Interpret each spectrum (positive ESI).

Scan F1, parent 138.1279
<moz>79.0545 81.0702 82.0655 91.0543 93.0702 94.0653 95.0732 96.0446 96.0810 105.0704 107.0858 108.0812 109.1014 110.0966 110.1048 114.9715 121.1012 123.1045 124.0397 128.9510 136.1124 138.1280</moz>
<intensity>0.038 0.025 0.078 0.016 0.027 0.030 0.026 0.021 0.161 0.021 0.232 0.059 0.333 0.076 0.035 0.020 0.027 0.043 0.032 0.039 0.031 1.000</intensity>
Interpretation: Ion formula C9H16N+; adduct and structure open. Observed at 94 s.
Fragment ions: m/z 79.0545 C6H7+; m/z 81.0702 C6H9+; m/z 82.0655 C5H8N+; m/z 93.0702 C7H9+; m/z 94.0653 C6H8N+; m/z 96.0810 C6H10N+; m/z 107.0858 C8H11+; m/z 108.0812 C7H10N+; m/z 109.1014 C8H13+; m/z 110.0966 C7H12N+; m/z 138.1280 precursor

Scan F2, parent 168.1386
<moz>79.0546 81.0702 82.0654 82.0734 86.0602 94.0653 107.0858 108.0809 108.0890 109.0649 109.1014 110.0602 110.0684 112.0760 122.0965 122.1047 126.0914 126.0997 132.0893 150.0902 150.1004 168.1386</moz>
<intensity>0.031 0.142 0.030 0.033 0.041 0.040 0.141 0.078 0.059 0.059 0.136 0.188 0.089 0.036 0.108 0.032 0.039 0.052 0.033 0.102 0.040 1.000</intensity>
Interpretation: Ion formula C10H18NO+; adduct and structure open. Observed at 74 s.
Fragment ions: m/z 79.0546 C6H7+; m/z 81.0702 C6H9+; m/z 82.0654 C5H8N+; m/z 86.0602 C4H8NO+; m/z 94.0653 C6H8N+; m/z 107.0858 C8H11+; m/z 108.0809 C7H10N+; m/z 109.0649 C7H9O+; m/z 109.1014 C8H13+; m/z 110.0602 C6H8NO+; m/z 112.0760 C6H10NO+; m/z 122.0965 C8H12N+; m/z 126.0914 C7H12NO+; m/z 168.1386 precursor

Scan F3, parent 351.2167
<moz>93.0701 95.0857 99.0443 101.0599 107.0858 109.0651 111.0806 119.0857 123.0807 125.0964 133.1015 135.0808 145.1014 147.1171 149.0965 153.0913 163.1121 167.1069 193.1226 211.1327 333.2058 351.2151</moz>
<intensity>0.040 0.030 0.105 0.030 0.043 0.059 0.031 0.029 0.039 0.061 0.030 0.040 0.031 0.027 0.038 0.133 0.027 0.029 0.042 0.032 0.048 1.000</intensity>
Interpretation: Not annotated. Observed at 218 s.

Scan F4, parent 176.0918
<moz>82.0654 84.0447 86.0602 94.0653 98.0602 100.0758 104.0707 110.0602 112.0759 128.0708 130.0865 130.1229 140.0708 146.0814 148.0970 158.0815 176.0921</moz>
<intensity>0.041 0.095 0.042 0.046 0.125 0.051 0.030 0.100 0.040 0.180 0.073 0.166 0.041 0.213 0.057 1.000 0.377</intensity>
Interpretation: Tentative composition C7H14NO4+. Observed at 20 s.
Fragment ions: m/z 82.0654 C5H8N+; m/z 84.0447 C4H6NO+; m/z 86.0602 C4H8NO+; m/z 94.0653 C6H8N+; m/z 98.0602 C5H8NO+; m/z 100.0758 C5H10NO+; m/z 110.0602 C6H8NO+; m/z 112.0759 C6H10NO+; m/z 128.0708 C6H10NO2+; m/z 130.0865 C6H12NO2+; m/z 140.0708 C7H10NO2+; m/z 146.0814 C6H12NO3+; m/z 148.0970 C6H14NO3+; m/z 158.0815 C7H12NO3+; m/z 176.0921 precursor

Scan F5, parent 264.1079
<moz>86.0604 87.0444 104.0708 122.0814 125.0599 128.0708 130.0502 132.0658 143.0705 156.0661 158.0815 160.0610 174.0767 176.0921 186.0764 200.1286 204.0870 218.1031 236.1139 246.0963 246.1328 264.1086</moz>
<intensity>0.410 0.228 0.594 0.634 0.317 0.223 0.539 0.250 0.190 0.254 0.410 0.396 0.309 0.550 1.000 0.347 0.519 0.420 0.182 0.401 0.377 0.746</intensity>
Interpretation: Ion formula C10H18NO7+; adduct and structure open. Likely class: Carboxylic acids and derivatives. Observed at 27 s.
Fragment ions: m/z 86.0604 C4H8NO+; m/z 87.0444 C4H7O2+; m/z 104.0708 C4H10NO2+; m/z 122.0814 C4H12NO3+; m/z 125.0599 C7H9O2+; m/z 128.0708 C6H10NO2+; m/z 130.0502 C5H8NO3+; m/z 132.0658 C5H10NO3+; m/z 143.0705 C7H11O3+; m/z 156.0661 C7H10NO3+; m/z 158.0815 C7H12NO3+; m/z 160.0610 C6H10NO4+; m/z 174.0767 C7H12NO4+; m/z 176.0921 C7H14NO4+; m/z 186.0764 C8H12NO4+; m/z 204.0870 C8H14NO5+; m/z 218.1031 C9H16NO5+; m/z 236.1139 C9H18NO6+; m/z 264.1086 precursor

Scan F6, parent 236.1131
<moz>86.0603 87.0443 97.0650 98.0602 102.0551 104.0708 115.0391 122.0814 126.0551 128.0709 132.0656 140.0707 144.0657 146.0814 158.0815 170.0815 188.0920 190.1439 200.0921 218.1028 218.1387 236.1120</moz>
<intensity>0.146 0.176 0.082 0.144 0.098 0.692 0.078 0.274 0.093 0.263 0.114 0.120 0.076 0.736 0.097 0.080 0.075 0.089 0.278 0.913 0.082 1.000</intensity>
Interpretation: Ion formula C9H18NO6+; adduct and structure open. Observed at 22 s.
Fragment ions: m/z 86.0603 C4H8NO+; m/z 87.0443 C4H7O2+; m/z 97.0650 C6H9O+; m/z 98.0602 C5H8NO+; m/z 102.0551 C4H8NO2+; m/z 104.0708 C4H10NO2+; m/z 115.0391 C5H7O3+; m/z 122.0814 C4H12NO3+; m/z 126.0551 C6H8NO2+; m/z 128.0709 C6H10NO2+; m/z 132.0656 C5H10NO3+; m/z 140.0707 C7H10NO2+; m/z 144.0657 C6H10NO3+; m/z 146.0814 C6H12NO3+; m/z 158.0815 C7H12NO3+; m/z 170.0815 C8H12NO3+; m/z 188.0920 C8H14NO4+; m/z 200.0921 C9H14NO4+; m/z 218.1028 C9H16NO5+; m/z 236.1120 precursor

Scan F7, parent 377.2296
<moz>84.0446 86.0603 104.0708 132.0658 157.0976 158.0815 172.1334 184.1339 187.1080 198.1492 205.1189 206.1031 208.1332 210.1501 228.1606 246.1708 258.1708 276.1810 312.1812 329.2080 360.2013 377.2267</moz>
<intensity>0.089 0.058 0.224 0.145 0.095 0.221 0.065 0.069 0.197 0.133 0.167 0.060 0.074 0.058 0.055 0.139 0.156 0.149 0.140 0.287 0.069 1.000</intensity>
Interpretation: Best formula C17H32N2O7 as [M+H]+; not identified further. Observed at 163 s.
Fragment ions: m/z 84.0446 C4H6NO+; m/z 86.0603 C4H8NO+; m/z 104.0708 C4H10NO2+; m/z 132.0658 C5H10NO3+; m/z 157.0976 C7H13N2O2+; m/z 158.0815 C7H12NO3+; m/z 172.1334 C9H18NO2+; m/z 184.1339 C10H18NO2+; m/z 187.1080 C8H15N2O3+; m/z 198.1492 C11H20NO2+; m/z 205.1189 C8H17N2O4+; m/z 206.1031 C8H16NO5+; m/z 210.1501 C12H20NO2+; m/z 228.1606 C12H22NO3+; m/z 246.1708 C12H24NO4+; m/z 258.1708 C13H24NO4+; m/z 276.1810 C13H26NO5+; m/z 312.1812 C16H26NO5+; m/z 329.2080 C16H29N2O5+; m/z 360.2013 C17H30NO7+; m/z 377.2267 precursor

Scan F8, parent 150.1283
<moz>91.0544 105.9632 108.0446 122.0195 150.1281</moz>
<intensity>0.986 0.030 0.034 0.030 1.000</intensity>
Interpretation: Ion formula C10H16N+; adduct and structure open. Likely class: Benzene and substituted derivatives. Observed at 60 s.
Fragment ions: m/z 91.0544 C7H7+; m/z 150.1281 precursor

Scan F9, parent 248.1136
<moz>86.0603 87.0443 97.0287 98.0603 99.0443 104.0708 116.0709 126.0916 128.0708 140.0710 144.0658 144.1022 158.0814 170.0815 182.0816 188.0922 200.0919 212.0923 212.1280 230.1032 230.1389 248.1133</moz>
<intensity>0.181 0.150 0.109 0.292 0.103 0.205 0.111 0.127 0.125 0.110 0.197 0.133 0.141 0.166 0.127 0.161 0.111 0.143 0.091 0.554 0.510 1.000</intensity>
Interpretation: Ion formula C10H18NO6+; adduct and structure open. Observed at 22 s.
Fragment ions: m/z 86.0603 C4H8NO+; m/z 87.0443 C4H7O2+; m/z 97.0287 C5H5O2+; m/z 98.0603 C5H8NO+; m/z 99.0443 C5H7O2+; m/z 104.0708 C4H10NO2+; m/z 116.0709 C5H10NO2+; m/z 126.0916 C7H12NO+; m/z 128.0708 C6H10NO2+; m/z 140.0710 C7H10NO2+; m/z 144.0658 C6H10NO3+; m/z 144.1022 C7H14NO2+; m/z 158.0814 C7H12NO3+; m/z 170.0815 C8H12NO3+; m/z 182.0816 C9H12NO3+; m/z 188.0922 C8H14NO4+; m/z 200.0919 C9H14NO4+; m/z 212.0923 C10H14NO4+; m/z 230.1032 C10H16NO5+; m/z 248.1133 precursor

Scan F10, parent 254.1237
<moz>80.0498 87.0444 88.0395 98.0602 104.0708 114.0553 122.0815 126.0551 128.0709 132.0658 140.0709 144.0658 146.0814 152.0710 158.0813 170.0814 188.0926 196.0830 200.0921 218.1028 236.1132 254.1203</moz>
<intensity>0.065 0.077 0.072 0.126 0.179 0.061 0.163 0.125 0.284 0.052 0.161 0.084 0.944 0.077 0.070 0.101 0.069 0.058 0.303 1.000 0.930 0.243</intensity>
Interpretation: Level 3: C9H19NO7 | [M+H]+ | O=CC(NCC(O)CO)C(O)C(O)C(O)CO or isomer The spectrum does not separate it from CC(NC(C=O)C(O)C(O)C(O)CO)C(O)O. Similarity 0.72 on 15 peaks. Observed at 21 s.
Fragment ions: m/z 98.0602 C5H8NO+; m/z 104.0708 C4H10NO2+; m/z 114.0553 C5H8NO2+; m/z 126.0551 C6H8NO2+; m/z 128.0709 C6H10NO2+; m/z 132.0658 C5H10NO3+; m/z 140.0709 C7H10NO2+; m/z 146.0814 C6H12NO3+; m/z 152.0710 C8H10NO2+; m/z 158.0813 C7H12NO3+; m/z 170.0814 C8H12NO3+; m/z 188.0926 C8H14NO4+; m/z 200.0921 C9H14NO4+; m/z 218.1028 C9H16NO5+; m/z 236.1132 C9H18NO6+

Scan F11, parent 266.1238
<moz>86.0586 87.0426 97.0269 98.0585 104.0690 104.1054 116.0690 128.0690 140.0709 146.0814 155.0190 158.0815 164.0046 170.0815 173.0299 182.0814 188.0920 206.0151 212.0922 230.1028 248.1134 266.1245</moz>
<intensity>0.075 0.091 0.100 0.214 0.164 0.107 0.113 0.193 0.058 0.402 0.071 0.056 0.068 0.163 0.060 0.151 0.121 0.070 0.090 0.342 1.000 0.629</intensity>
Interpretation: C10H20NO7+; most likely C10H19NO7 as [M+H]+. No structure assigned. Likely class: Carboxylic acids and derivatives. Observed at 20 s.
Chance of each structure for C10H19NO7 [M+H]+: 1-[(3-carboxypropyl)amino]-1-deoxy-fructofuranose, O=C(O)CCCNCC1(O)OC(CO)C(O)C1O 30%; O=C(O)CCCNCC1(O)OCC(O)C(O)C1O 9%; O=C(O)CCCNC1C(O)OC(CO)C(O)C1O 6%; O=C(O)CCCNCC(=O)C(O)C(O)C(O)CO 4%; O=C(O)CCCNCC1OC(O)(CO)C(O)C1O 3%; not listed 48%
Fragment ions: m/z 140.0709 C7H10NO2+; m/z 146.0814 C6H12NO3+; m/z 155.0190 C3H7O7+; m/z 158.0815 C7H12NO3+; m/z 170.0815 C8H12NO3+; m/z 182.0814 C9H12NO3+; m/z 188.0920 C8H14NO4+; m/z 212.0922 C10H14NO4+; m/z 230.1028 C10H16NO5+; m/z 248.1134 C10H18NO6+; m/z 266.1245 precursor

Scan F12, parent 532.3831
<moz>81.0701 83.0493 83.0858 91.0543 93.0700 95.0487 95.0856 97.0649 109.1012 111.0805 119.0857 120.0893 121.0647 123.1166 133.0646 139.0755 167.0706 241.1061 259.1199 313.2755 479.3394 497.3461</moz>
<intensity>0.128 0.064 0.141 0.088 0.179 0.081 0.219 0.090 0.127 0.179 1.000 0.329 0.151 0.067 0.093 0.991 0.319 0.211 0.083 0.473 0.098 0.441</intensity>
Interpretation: C28H54NO8+; most likely C28H50O8 as [M+NH4]+. No structure assigned. Observed at 442 s.
Fragment ions: m/z 81.0701 C6H9+; m/z 83.0493 C5H7O+; m/z 83.0858 C6H11+; m/z 91.0543 C7H7+; m/z 93.0700 C7H9+; m/z 95.0487 C6H7O+; m/z 95.0856 C7H11+; m/z 97.0649 C6H9O+; m/z 109.1012 C8H13+; m/z 111.0805 C7H11O+; m/z 119.0857 C9H11+; m/z 121.0647 C8H9O+; m/z 123.1166 C9H15+; m/z 133.0646 C9H9O+; m/z 139.0755 C8H11O2+; m/z 167.0706 C9H11O3+; m/z 313.2755 C19H37O3+; m/z 479.3394 C28H47O6+

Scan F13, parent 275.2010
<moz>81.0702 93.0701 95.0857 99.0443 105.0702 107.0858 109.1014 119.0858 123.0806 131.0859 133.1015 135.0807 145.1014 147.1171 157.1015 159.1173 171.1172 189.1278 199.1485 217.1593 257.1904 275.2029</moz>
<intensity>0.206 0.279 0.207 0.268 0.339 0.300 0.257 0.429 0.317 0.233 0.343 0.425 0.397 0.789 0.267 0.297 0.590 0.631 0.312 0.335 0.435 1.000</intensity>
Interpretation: [M+H]+ of C18H26O2. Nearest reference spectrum Nandrolone, CC12CCC3C4CCC(=O)C=C4CCC3C1CCC2O; the fit is partial, so an isomer is as likely. The spectrum does not separate it from (5alpha)-Estrane-3,17-dione (CC12CCC3C4CCC(=O)CC4CCC3C1CCC2=O). Observed at 202 s.
Fragment ions: m/z 81.0702 C6H9+; m/z 93.0701 C7H9+; m/z 95.0857 C7H11+; m/z 105.0702 C8H9+; m/z 107.0858 C8H11+; m/z 119.0858 C9H11+; m/z 131.0859 C10H11+; m/z 145.1014 C11H13+; m/z 147.1171 C11H15+; m/z 157.1015 C12H13+; m/z 159.1173 C12H15+; m/z 171.1172 C13H15+; m/z 199.1485 C15H19+; m/z 257.1904 C18H25O+; m/z 275.2029 precursor

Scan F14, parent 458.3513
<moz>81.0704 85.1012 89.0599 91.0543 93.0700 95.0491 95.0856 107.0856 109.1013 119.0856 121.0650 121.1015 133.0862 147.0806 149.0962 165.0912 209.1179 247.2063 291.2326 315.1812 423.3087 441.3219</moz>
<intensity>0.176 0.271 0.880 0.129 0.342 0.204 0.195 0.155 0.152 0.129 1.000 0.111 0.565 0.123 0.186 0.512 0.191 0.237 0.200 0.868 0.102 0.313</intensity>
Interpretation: C25H48NO6+; most likely C25H44O6 as [M+NH4]+. No structure assigned. Observed at 387 s.
Chance of each structure for C25H44O6 [M+NH4]+: CCCCCCC(C)(C)c1ccc(OCCOCCOCCOCCOCCO)cc1 15%; CCCCCCCCCc1ccc(OCCOCCOCCOCCOCCO)cc1 12%; not listed 73%
Fragment ions: m/z 81.0704 C6H9+; m/z 85.1012 C6H13+; m/z 91.0543 C7H7+; m/z 93.0700 C7H9+; m/z 95.0491 C6H7O+; m/z 95.0856 C7H11+; m/z 107.0856 C8H11+; m/z 109.1013 C8H13+; m/z 119.0856 C9H11+; m/z 121.0650 C8H9O+; m/z 147.0806 C10H11O+; m/z 149.0962 C10H13O+; m/z 165.0912 C10H13O2+; m/z 209.1179 C12H17O3+; m/z 247.2063 C17H27O+; m/z 315.1812 C16H27O6+; m/z 441.3219 C25H45O6+

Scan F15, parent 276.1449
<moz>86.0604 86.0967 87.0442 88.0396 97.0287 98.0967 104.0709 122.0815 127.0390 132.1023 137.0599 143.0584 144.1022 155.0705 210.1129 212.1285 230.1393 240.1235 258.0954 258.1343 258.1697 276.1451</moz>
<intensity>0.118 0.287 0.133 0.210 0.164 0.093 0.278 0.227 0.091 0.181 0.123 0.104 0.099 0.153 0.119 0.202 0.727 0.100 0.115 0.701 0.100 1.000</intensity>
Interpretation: C12H22NO6+; most likely C12H21NO6 as [M+H]+. No structure assigned. Observed at 26 s.
Fragment ions: m/z 86.0604 C4H8NO+; m/z 86.0967 C5H12N+; m/z 87.0442 C4H7O2+; m/z 88.0396 C3H6NO2+; m/z 97.0287 C5H5O2+; m/z 98.0967 C6H12N+; m/z 104.0709 C4H10NO2+; m/z 122.0815 C4H12NO3+; m/z 127.0390 C6H7O3+; m/z 132.1023 C6H14NO2+; m/z 137.0599 C8H9O2+; m/z 144.1022 C7H14NO2+; m/z 155.0705 C8H11O3+; m/z 210.1129 C11H16NO3+; m/z 212.1285 C11H18NO3+; m/z 230.1393 C11H20NO4+; m/z 240.1235 C12H18NO4+; m/z 258.1343 C12H20NO5+; m/z 276.1451 precursor

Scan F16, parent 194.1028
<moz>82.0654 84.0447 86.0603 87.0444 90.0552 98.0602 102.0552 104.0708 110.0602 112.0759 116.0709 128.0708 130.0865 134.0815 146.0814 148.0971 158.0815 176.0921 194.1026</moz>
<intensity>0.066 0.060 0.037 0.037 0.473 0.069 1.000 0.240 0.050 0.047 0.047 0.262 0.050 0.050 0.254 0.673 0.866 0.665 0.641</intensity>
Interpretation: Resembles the [M+H]+ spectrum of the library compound (O=C(O)C(CO)NCC(O)C(O)CO, m/z 210.0972); the precursor differs by -O. Ion C7H16NO5+, neutral C7H15NO5. Most simply one oxygen fewer (a deoxy form), position undetermined. The link is tentative. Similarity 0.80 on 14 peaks. Observed at 19 s.
Fragment ions: m/z 86.0603 C4H8NO+; m/z 87.0444 C4H7O2+; m/z 90.0552 C3H8NO2+; m/z 102.0552 C4H8NO2+; m/z 104.0708 C4H10NO2+; m/z 110.0602 C6H8NO+; m/z 112.0759 C6H10NO+; m/z 116.0709 C5H10NO2+; m/z 128.0708 C6H10NO2+; m/z 130.0865 C6H12NO2+; m/z 146.0814 C6H12NO3+; m/z 148.0971 C6H14NO3+; m/z 158.0815 C7H12NO3+; m/z 176.0921 C7H14NO4+; m/z 194.1026 precursor

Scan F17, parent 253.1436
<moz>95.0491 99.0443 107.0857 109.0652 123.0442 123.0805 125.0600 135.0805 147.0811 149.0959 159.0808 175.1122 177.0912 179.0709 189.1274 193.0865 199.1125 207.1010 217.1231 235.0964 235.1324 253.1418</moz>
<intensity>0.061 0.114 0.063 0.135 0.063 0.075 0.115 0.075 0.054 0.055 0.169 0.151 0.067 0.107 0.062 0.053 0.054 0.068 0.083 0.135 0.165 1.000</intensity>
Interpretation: Not annotated. Observed at 144 s.

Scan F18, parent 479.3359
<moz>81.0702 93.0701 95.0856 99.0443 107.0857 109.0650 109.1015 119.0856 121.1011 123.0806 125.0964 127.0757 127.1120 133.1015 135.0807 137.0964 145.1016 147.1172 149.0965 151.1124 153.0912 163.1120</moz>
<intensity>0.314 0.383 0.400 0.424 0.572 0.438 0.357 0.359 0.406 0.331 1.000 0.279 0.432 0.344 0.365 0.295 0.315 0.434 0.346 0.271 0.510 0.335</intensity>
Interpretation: Tentative composition C28H47O6+. Observed at 285 s.
Fragment ions: m/z 81.0702 C6H9+; m/z 93.0701 C7H9+; m/z 95.0856 C7H11+; m/z 99.0443 C5H7O2+; m/z 107.0857 C8H11+; m/z 109.0650 C7H9O+; m/z 109.1015 C8H13+; m/z 119.0856 C9H11+; m/z 127.0757 C7H11O2+; m/z 127.1120 C8H15O+; m/z 137.0964 C9H13O+; m/z 145.1016 C11H13+; m/z 147.1172 C11H15+; m/z 149.0965 C10H13O+; m/z 151.1124 C10H15O+; m/z 153.0912 C9H13O2+; m/z 163.1120 C11H15O+

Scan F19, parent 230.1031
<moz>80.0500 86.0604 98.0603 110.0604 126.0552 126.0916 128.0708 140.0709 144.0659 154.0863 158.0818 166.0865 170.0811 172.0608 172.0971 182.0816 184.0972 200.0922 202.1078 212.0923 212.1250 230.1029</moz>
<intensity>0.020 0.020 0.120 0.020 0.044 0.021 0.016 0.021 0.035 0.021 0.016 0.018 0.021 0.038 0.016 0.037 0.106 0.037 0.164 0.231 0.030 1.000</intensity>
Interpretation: Ion formula C10H16NO5+; adduct and structure open. Observed at 31 s.
Fragment ions: m/z 80.0500 C5H6N+; m/z 86.0604 C4H8NO+; m/z 98.0603 C5H8NO+; m/z 110.0604 C6H8NO+; m/z 126.0552 C6H8NO2+; m/z 126.0916 C7H12NO+; m/z 128.0708 C6H10NO2+; m/z 140.0709 C7H10NO2+; m/z 144.0659 C6H10NO3+; m/z 154.0863 C8H12NO2+; m/z 158.0818 C7H12NO3+; m/z 166.0865 C9H12NO2+; m/z 170.0811 C8H12NO3+; m/z 172.0608 C7H10NO4+; m/z 172.0971 C8H14NO3+; m/z 182.0816 C9H12NO3+; m/z 184.0972 C9H14NO3+; m/z 200.0922 C9H14NO4+; m/z 202.1078 C9H16NO4+; m/z 212.0923 C10H14NO4+; m/z 230.1029 precursor

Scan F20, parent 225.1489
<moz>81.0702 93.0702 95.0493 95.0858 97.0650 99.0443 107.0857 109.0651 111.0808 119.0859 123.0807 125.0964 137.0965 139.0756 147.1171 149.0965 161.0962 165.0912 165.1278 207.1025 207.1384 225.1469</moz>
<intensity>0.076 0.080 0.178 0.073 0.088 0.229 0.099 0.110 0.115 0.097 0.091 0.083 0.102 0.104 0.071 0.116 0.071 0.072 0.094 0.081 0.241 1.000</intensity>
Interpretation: Not annotated. Observed at 191 s.

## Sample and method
Species named by the depositors: Homo sapiens
MS platform: Q Exactive
Extract: ethanol
Material: surface swab
Setting: house
Study: Homechem LCMS data
